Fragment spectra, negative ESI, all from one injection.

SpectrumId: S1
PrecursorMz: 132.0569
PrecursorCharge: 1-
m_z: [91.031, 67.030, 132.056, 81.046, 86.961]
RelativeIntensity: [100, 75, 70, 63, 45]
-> Likely formula C7H7N3 ([M-H]-, ion C7H6N3-). tR 31 s. Collision energy 77.
Fragment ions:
- 67.030 C3H3N2-
- 91.031 C5H3N2-
- 132.056 C7H6N3- (precursor)

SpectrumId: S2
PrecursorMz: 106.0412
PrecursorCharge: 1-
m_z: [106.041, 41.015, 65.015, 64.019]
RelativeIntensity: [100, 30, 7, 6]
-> Composition C5H4N3-; not identified further. tR 34 s. Collision energy 77.
Fragment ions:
- 64.019 C4H2N-
- 65.015 C3HN2-
- 106.041 C5H4N3- (precursor)

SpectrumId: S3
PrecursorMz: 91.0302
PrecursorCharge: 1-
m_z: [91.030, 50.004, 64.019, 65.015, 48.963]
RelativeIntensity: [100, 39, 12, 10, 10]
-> Likely formula C5H4N2 ([M-H]-, ion C5H3N2-). tR 34 s. Collision energy 77.
Fragment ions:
- 50.004 C3N-
- 64.019 C4H2N-
- 65.015 C3HN2-
- 91.030 C5H3N2- (precursor)
Ranked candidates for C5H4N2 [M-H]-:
- Pyrrole-2-carbonitrile, N#Cc1ccc[nH]1 (0.14)
- 1H-pyrrole-3-carbonitrile, N#Cc1cc[nH]c1 (0.06)
- not listed (0.80)

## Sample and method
Source: Escherichia coli
Acquired on: Thermo Orbitrap Exploris 240
Preparation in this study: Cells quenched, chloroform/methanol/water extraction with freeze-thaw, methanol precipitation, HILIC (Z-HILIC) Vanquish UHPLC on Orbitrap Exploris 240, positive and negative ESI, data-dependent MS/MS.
Sample metadata: strain: clinical isolate; time: 0 h; material: bacterial cell pellet; dose: 4x MIC
Study: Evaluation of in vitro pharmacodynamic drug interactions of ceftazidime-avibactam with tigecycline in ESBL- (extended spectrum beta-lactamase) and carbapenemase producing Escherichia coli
